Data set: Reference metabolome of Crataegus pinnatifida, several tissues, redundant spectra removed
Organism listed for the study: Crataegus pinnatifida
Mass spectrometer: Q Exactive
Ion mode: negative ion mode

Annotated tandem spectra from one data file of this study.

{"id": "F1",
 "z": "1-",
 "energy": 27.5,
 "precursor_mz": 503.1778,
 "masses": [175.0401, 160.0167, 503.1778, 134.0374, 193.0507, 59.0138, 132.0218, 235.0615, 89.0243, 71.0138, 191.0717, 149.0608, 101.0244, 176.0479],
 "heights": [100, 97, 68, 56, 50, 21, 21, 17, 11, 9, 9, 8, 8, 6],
 "ann": ["C10H7O3-", "", "precursor", "C8H6O2-•", "C10H9O4-", "C2H3O2-", "", "C12H11O5-", "C3H5O3-", "C3H3O2-", "C11H11O3-", "C9H9O2-", "C4H5O3-", ""]}
Interpretation: Ion C22H31O13-, likely [M-H]- of C22H32O13; structure open. Class: Fatty Acyls. (p = 0.99)

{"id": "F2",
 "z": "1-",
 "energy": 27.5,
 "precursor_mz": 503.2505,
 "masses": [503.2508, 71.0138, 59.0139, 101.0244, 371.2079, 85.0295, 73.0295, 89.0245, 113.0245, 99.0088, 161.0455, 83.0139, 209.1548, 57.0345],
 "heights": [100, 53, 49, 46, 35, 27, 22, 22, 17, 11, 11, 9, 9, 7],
 "ann": ["precursor", "C3H3O2-", "C2H3O2-", "C4H5O3-", "C19H31O7- (loss of C5H8O4)", "C4H5O2-", "C3H5O2-", "C3H5O3-", "C5H5O3-", "C4H3O3-", "C6H9O5-", "C4H3O2-", "C13H21O2-", "C3H5O-"]}
Interpretation: Level 3: related to the [M-H]- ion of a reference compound, CC1(C)C2CC=C(COC3OC(COC4OCC(O)(CO)C4O)C(O)C(O)C3O)C1C2, with +C3H6O (+58.0419 Da). That gives C24H40O11 ([M-H]-).

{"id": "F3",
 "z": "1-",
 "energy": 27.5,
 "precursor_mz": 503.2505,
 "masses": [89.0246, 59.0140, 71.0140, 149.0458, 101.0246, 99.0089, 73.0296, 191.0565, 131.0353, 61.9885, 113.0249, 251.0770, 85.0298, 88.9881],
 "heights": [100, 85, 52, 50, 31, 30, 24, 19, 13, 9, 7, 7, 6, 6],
 "ann": ["C3H5O3-", "C2H3O2-", "C3H3O2-", "C5H9O5-", "C4H5O3-", "C4H3O3-", "C3H5O2-", "C7H11O6-", "C5H7O4-", "", "C5H5O3-", "C9H15O8-", "C4H5O2-", "C2HO4-"]}
Interpretation: Ion C24H39O11-, likely [M-H]- of C24H40O11; structure open. (p = 0.95)

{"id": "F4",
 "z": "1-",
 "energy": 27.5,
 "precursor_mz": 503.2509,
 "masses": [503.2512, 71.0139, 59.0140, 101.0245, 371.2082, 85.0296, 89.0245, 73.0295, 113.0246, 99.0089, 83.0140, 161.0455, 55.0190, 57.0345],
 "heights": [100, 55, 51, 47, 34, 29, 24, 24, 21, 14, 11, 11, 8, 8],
 "ann": ["precursor", "C3H3O2-", "C2H3O2-", "C4H5O3-", "C19H31O7- (loss of C5H8O4)", "C4H5O2-", "C3H5O3-", "C3H5O2-", "C5H5O3-", "C4H3O3-", "C4H3O2-", "C6H9O5-", "C3H3O-", "C3H5O-"]}
Interpretation: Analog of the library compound (CC1(C)C2CC=C(COC3OC(COC4OCC(O)(CO)C4O)C(O)C(O)C3O)C1C2); mass difference +58.0419, +C3H6O. So [M-H]- of C24H40O11.

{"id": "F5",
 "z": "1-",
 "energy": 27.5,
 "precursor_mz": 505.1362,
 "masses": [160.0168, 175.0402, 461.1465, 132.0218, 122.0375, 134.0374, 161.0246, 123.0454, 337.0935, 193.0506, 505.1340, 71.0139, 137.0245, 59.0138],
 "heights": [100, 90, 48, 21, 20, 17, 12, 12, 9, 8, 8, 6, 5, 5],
 "ann": ["", "C10H7O3-", "C23H25O10- (loss of CO2)", "", "C7H6O2-•", "C8H6O2-•", "C9H5O3-", "C7H7O2-", "C16H17O8- (loss of C8H8O4)", "C10H9O4-", "precursor", "C3H3O2-", "C7H5O3-", "C2H3O2-"]}
Interpretation: Ion C24H25O12-, likely [M-H]- of C24H26O12; structure open. (p = 0.92)

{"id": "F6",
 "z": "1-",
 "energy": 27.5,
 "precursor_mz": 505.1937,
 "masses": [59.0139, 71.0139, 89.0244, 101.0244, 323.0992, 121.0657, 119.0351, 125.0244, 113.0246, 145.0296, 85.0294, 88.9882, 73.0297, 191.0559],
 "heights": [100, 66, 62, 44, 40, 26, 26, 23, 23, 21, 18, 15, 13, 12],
 "ann": ["C2H3O2-", "C3H3O2-", "C3H5O3-", "C4H5O3-", "C12H19O10- (loss of C10H14O3)", "C8H9O-", "C4H7O4-", "C6H5O3-", "C5H5O3-", "C9H5O2-", "C4H5O2-", "C2HO4-", "C3H5O2-", "C7H11O6-"]}
Interpretation: Ion formula C22H33O13-; adduct and structure open. Class: Organooxygen compounds. (p = 1.00)

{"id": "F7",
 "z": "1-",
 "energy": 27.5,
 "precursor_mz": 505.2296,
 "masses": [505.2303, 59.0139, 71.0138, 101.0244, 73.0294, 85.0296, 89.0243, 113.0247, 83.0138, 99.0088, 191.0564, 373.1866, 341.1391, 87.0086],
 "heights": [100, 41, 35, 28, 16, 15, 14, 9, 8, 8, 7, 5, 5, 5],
 "ann": ["precursor", "C2H3O2-", "C3H3O2-", "C4H5O3-", "C3H5O2-", "C4H5O2-", "C3H5O3-", "C5H5O3-", "C4H3O2-", "C4H3O3-", "C7H11O6-", "C18H29O8- (loss of C5H8O4)", "C20H21O5- (loss of C3H16O7)", "C3H3O3-"]}
Interpretation: Ion C23H37O12-, likely [M-H]- of C23H38O12; structure open. (p = 0.97)

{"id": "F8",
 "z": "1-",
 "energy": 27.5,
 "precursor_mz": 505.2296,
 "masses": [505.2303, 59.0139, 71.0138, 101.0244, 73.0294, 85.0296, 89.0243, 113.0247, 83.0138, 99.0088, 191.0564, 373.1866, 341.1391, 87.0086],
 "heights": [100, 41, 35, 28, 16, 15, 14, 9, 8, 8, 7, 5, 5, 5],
 "ann": ["precursor", "C2H3O2-", "C3H3O2-", "C4H5O3-", "C3H5O2-", "C4H5O2-", "C3H5O3-", "C5H5O3-", "C4H3O2-", "C4H3O3-", "C7H11O6-", "C18H29O8- (loss of C5H8O4)", "C20H21O5- (loss of C3H16O7)", "C3H3O3-"]}
Interpretation: Ion C23H37O12-, likely [M-H]- of C23H38O12; structure open. (p = 0.97)

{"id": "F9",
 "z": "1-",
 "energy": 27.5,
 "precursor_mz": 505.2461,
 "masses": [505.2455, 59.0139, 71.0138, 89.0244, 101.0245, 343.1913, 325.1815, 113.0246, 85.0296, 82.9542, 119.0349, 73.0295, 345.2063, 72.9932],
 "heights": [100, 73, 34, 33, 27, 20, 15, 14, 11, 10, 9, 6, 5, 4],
 "ann": ["precursor", "C2H3O2-", "C3H3O2-", "C3H5O3-", "C4H5O3-", "C21H27O4- (loss of C6H10O5)", "C21H25O3- (loss of C6H12O6)", "C5H5O3-", "C4H5O2-", "", "C4H7O4-", "C3H5O2-", "C21H29O4- (loss of C6H8O5)", "C2HO3-"]}
Interpretation: Level 4: C27H38O9 | [M-H]-.

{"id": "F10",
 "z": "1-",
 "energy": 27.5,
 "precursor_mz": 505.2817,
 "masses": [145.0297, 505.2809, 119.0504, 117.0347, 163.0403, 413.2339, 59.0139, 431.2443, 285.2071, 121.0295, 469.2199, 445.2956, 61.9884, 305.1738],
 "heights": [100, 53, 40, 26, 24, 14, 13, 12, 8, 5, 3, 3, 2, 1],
 "ann": ["C9H5O2-", "precursor", "C8H7O-", "C8H5O-", "C9H7O3-", "C25H33O5- (loss of C3H8O3)", "C2H3O2-", "C25H35O6- (loss of C3H6O2)", "C16H29O4-", "C7H5O2-", "", "", "", ""]}
Interpretation: Ion formula C28H41O8-; adduct and structure open. Class: Cinnamic acids and derivatives. (p = 0.99)

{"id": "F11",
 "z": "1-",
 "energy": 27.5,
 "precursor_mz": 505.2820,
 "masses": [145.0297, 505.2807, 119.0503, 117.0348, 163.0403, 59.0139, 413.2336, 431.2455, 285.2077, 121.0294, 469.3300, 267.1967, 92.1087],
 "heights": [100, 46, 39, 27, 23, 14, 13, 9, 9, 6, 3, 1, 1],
 "ann": ["C9H5O2-", "precursor", "C8H7O-", "C8H5O-", "C9H7O3-", "C2H3O2-", "C25H33O5- (loss of C3H8O3)", "C25H35O6- (loss of C3H6O2)", "C16H29O4-", "C7H5O2-", "", "", ""]}
Interpretation: Ion C28H41O8-, likely [M-H]- of C28H42O8; structure open. Class: Cinnamic acids and derivatives. (p = 0.99)

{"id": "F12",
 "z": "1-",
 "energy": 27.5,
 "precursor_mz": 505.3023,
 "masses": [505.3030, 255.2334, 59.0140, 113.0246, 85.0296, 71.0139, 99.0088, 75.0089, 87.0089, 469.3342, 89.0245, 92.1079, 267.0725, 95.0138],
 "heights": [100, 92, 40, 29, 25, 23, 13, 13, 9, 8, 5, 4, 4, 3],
 "ann": ["precursor", "C16H31O2-", "C2H3O2-", "C5H5O3-", "C4H5O2-", "C3H3O2-", "C4H3O3-", "C2H3O3-", "C3H3O3-", "", "C3H5O3-", "", "", ""]}
Interpretation: Ion C25H45O10-, likely [M-H]- of C25H46O10; structure open. Class: Fatty Acyls. (p = 0.97).
Candidates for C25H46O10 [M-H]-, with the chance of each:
CCCCCCCCCCCCCCCC(=O)OCC(O)COC1OC(C(=O)O)C(O)C(O)C1O (in silico) (0.09)
CCCCCCCCCCCCCCCC(=O)OCC(CO)OC1OC(C(=O)O)C(O)C(O)C1O (in silico) (0.05)
none of these (0.86)

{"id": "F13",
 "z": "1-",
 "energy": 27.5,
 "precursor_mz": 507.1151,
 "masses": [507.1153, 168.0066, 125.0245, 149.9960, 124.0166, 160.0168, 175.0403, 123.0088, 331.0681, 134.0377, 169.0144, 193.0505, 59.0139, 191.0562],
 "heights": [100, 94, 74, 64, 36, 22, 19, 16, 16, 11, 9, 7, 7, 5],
 "ann": ["precursor", "C7H4O5-•", "C6H5O3-", "", "C6H4O3-•", "", "C10H7O3-", "", "C13H15O10- (loss of C10H8O3)", "C8H6O2-•", "C7H5O5-", "C10H9O4-", "C2H3O2-", "C7H11O6-"]}
Interpretation: Ion C23H23O13-, likely [M-H]- of C23H24O13; structure open. (p = 0.99)

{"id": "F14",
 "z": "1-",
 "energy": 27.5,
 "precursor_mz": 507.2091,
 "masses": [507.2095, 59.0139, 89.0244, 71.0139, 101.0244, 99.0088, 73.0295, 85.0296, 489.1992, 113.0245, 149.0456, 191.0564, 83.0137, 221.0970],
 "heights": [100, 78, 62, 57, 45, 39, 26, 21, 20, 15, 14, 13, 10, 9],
 "ann": ["precursor", "C2H3O2-", "C3H5O3-", "C3H3O2-", "C4H5O3-", "C4H3O3-", "C3H5O2-", "C4H5O2-", "C22H33O12- (loss of H2O)", "C5H5O3-", "C5H9O5-", "C7H11O6-", "C4H3O2-", "C16H13O-"]}
Interpretation: Ion C22H35O13-, likely [M-H]- of C22H36O13; structure open. (p = 0.92)

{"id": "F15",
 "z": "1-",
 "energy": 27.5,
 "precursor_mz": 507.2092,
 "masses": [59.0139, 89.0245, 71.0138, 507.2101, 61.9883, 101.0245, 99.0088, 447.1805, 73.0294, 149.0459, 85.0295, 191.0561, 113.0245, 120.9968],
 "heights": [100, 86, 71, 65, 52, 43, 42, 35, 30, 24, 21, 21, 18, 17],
 "ann": ["C2H3O2-", "C3H5O3-", "C3H3O2-", "precursor", "", "C4H5O3-", "C4H3O3-", "", "C3H5O2-", "C5H9O5-", "C4H5O2-", "C7H11O6-", "C5H5O3-", ""]}
Interpretation: Ion formula C22H35O13-; adduct and structure open. (p = 1.00)

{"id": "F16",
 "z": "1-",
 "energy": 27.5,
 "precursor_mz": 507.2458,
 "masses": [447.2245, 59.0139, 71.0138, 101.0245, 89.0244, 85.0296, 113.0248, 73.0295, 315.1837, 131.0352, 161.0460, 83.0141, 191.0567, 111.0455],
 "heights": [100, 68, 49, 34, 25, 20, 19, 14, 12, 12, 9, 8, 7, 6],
 "ann": ["C21H35O10- (loss of C2H4O2)", "C2H3O2-", "C3H3O2-", "C4H5O3-", "C3H5O3-", "C4H5O2-", "C5H5O3-", "C3H5O2-", "", "C5H7O4-", "C6H9O5-", "C4H3O2-", "C7H11O6-", "C6H7O2-"]}
Interpretation: Ion C23H39O12-, likely [M+CH3COO]- of C21H36O10; structure open. Class: Prenol lipids. (p = 0.95)

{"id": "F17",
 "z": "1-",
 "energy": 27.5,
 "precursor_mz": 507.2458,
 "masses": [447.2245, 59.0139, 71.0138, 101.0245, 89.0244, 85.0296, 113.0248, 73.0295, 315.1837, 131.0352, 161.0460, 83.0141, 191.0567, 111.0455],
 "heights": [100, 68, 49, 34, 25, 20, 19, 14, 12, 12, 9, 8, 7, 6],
 "ann": ["C21H35O10- (loss of C2H4O2)", "C2H3O2-", "C3H3O2-", "C4H5O3-", "C3H5O3-", "C4H5O2-", "C5H5O3-", "C3H5O2-", "", "C5H7O4-", "C6H9O5-", "C4H3O2-", "C7H11O6-", "C6H7O2-"]}
Interpretation: Ion C23H39O12-, likely [M+CH3COO]- of C21H36O10; structure open. Class: Prenol lipids. (p = 0.95)

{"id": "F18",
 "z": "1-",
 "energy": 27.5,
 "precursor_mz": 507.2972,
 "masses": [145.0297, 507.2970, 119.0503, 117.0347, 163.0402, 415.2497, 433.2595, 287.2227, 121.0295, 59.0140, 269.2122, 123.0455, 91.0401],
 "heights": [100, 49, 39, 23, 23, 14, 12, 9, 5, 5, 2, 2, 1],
 "ann": ["C9H5O2-", "precursor", "C8H7O-", "C8H5O-", "C9H7O3-", "C25H35O5- (loss of C3H8O3)", "C25H37O6- (loss of C3H6O2)", "C16H31O4-", "C7H5O2-", "C2H3O2-", "", "", ""]}
Interpretation: Ion formula C28H43O8-; adduct and structure open. (p = 1.00)

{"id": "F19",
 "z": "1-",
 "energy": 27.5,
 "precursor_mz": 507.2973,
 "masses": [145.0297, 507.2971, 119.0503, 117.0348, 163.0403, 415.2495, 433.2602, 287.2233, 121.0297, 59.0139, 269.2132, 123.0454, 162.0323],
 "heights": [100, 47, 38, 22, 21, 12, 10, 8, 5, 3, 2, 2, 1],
 "ann": ["C9H5O2-", "precursor", "C8H7O-", "C8H5O-", "C9H7O3-", "C25H35O5- (loss of C3H8O3)", "C25H37O6- (loss of C3H6O2)", "C16H31O4-", "C7H5O2-", "", "", "", ""]}
Interpretation: Ion formula C28H43O8-; adduct and structure open. (p = 1.00)

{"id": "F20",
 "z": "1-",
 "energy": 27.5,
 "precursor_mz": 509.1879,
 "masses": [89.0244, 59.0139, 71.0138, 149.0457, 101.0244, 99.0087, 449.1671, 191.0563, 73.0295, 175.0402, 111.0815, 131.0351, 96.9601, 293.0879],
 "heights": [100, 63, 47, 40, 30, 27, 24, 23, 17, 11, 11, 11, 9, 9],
 "ann": ["C3H5O3-", "C2H3O2-", "C3H3O2-", "C5H9O5-", "C4H5O3-", "C4H3O3-", "C19H29O12- (loss of C2H4O2)", "C7H11O6-", "C3H5O2-", "C10H7O3-", "C7H11O-", "C5H7O4-", "", "C11H17O9-"]}
Interpretation: Ion formula C21H33O14-; adduct and structure open. (p = 1.00)

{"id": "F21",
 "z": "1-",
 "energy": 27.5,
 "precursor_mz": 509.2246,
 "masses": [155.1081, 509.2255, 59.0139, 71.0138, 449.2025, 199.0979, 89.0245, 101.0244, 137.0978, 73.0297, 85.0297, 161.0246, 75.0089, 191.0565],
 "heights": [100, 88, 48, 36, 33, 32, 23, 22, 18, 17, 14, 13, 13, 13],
 "ann": ["C9H15O2-", "precursor", "C2H3O2-", "C3H3O2-", "C20H33O11- (loss of C2H4O2)", "C10H15O4-", "C3H5O3-", "C4H5O3-", "C9H13O-", "C3H5O2-", "C4H5O2-", "C9H5O3-", "C2H3O3-", "C7H11O6-"]}
Interpretation: Ion formula C22H37O13-; adduct and structure open. (p = 0.98)

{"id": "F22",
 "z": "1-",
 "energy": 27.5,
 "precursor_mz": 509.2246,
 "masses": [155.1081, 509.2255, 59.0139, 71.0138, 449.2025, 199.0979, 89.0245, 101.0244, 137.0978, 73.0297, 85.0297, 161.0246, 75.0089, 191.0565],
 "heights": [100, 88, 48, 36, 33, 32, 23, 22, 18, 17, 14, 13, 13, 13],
 "ann": ["C9H15O2-", "precursor", "C2H3O2-", "C3H3O2-", "C20H33O11- (loss of C2H4O2)", "C10H15O4-", "C3H5O3-", "C4H5O3-", "C9H13O-", "C3H5O2-", "C4H5O2-", "C9H5O3-", "C2H3O3-", "C7H11O6-"]}
Interpretation: Ion formula C22H37O13-; adduct and structure open. (p = 0.98)

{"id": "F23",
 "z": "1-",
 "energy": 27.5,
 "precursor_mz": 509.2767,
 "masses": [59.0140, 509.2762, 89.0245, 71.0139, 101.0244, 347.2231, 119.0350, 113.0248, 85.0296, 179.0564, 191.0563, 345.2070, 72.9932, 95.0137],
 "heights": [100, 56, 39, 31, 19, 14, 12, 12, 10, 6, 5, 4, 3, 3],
 "ann": ["C2H3O2-", "precursor", "C3H5O3-", "C3H3O2-", "C4H5O3-", "C21H31O4- (loss of C6H10O5)", "C4H7O4-", "C5H5O3-", "C4H5O2-", "C6H11O6-", "C7H11O6-", "", "", ""]}
Interpretation: Ion C27H41O9-, likely [M-H]- of C27H42O9; structure open. (p = 0.94)

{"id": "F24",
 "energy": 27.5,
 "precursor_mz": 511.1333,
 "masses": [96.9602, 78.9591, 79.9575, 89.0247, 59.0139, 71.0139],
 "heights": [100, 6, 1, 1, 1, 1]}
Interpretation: No annotation.

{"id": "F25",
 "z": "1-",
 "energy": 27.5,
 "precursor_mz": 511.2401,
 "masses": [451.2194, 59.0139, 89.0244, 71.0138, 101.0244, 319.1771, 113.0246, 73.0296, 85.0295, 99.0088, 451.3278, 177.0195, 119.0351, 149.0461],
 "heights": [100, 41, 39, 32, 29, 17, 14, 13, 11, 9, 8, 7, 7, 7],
 "ann": ["C20H35O11- (loss of C2H4O2)", "C2H3O2-", "C3H5O3-", "C3H3O2-", "C4H5O3-", "C15H27O7- (loss of C7H12O6)", "C5H5O3-", "C3H5O2-", "C4H5O2-", "C4H3O3-", "", "C9H5O4-", "C4H7O4-", "C5H9O5-"]}
Interpretation: Ion formula C22H39O13-; adduct and structure open. (p = 1.00)

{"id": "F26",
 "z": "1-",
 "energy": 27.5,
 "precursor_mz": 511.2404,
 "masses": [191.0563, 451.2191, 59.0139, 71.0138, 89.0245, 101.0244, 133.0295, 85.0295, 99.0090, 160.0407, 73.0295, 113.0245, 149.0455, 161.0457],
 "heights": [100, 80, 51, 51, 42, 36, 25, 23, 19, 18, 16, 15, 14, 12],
 "ann": ["C7H11O6-", "C20H35O11- (loss of C2H4O2)", "C2H3O2-", "C3H3O2-", "C3H5O3-", "C4H5O3-", "C8H5O2-", "C4H5O2-", "C4H3O3-", "", "C3H5O2-", "C5H5O3-", "C5H9O5-", "C6H9O5-"]}
Interpretation: Ion formula C22H39O13-; adduct and structure open. (p = 1.00)

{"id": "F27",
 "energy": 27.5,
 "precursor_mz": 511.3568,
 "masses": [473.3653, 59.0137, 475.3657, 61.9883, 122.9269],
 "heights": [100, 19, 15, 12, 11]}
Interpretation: No confident match or formula.

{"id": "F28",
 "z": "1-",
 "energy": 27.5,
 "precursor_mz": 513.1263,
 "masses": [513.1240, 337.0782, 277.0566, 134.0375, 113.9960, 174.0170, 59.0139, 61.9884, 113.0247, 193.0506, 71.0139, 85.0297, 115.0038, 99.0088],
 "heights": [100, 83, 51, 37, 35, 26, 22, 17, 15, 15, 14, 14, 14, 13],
 "ann": ["precursor", "C12H17O11- (loss of C10H8O3)", "C10H13O9-", "C8H6O2-•", "C4H2O4-•", "C6H6O6-•", "C2H3O2-", "", "C5H5O3-", "C10H9O4-", "C3H3O2-", "C4H5O2-", "C4H3O4-", "C4H3O3-"]}
Interpretation: Ion formula C22H25O14-; adduct and structure open. (p = 1.00)

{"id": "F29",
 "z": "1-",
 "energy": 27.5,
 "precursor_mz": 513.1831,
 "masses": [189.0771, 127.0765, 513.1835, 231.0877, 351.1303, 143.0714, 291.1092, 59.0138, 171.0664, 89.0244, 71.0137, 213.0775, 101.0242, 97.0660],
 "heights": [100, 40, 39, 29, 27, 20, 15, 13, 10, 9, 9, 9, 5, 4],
 "ann": ["C8H13O5-", "C7H11O2-", "precursor", "C10H15O6-", "C14H23O10- (loss of C6H10O5)", "C7H11O3-", "C12H19O8-", "C2H3O2-", "C8H11O4-", "C3H5O3-", "C3H3O2-", "C10H13O5-", "C4H5O3-", ""]}
Interpretation: Ion C20H33O15-, likely [M-H]- of C20H34O15; structure open. (p = 0.99)

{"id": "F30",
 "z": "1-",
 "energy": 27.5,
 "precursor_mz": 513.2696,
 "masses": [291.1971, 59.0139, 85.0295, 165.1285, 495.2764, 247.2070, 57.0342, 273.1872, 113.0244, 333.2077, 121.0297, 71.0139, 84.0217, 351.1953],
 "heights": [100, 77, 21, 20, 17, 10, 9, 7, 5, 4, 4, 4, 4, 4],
 "ann": ["C18H27O3-", "C2H3O2-", "C4H5O2-", "C11H17O-", "", "C17H27O-", "C3H5O-", "C18H25O2-", "C5H5O3-", "C20H29O4- (loss of C6H12O6)", "C7H5O2-", "", "", ""]}
Interpretation: Ion formula C26H41O10-; adduct and structure open. (p = 0.99)

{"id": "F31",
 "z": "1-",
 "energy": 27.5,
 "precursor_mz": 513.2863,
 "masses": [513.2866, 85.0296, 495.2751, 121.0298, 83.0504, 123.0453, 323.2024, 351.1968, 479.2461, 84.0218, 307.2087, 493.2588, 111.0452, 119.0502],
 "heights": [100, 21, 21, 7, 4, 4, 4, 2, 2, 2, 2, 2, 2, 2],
 "ann": ["precursor", "C4H5O2-", "C30H39O6- (loss of H2O)", "C7H5O2-", "C5H7O-", "C7H7O2-", "C22H27O2- (loss of C8H14O5)", "C23H27O3- (loss of C7H14O4)", "", "", "", "", "C6H7O2-", "C8H7O-"]}
Interpretation: Ion C30H41O7-, likely [M-H]- of C30H42O7; structure open. (p = 0.98)

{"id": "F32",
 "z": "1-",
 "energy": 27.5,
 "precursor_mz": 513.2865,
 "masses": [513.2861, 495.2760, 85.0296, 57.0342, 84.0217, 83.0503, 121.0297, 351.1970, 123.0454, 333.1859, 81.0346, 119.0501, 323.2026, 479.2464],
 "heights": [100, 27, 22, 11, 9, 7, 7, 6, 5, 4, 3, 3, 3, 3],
 "ann": ["precursor", "C30H39O6- (loss of H2O)", "C4H5O2-", "C3H5O-", "", "C5H7O-", "C7H5O2-", "C23H27O3- (loss of C7H14O4)", "C7H7O2-", "C23H25O2- (loss of C7H16O5)", "C5H5O-", "C8H7O-", "C22H27O2- (loss of C8H14O5)", ""]}
Interpretation: Ion C30H41O7-, likely [M-H]- of C30H42O7; structure open. (p = 0.96)

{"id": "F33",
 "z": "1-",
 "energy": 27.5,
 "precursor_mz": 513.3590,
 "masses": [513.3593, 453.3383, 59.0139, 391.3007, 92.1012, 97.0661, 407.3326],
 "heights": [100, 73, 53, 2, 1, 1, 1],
 "ann": ["precursor", "C30H45O3- (loss of C2H4O2)", "C2H3O2-", "", "", "", ""]}
Interpretation: Ion formula C32H49O5-; adduct and structure open. (p = 1.00)
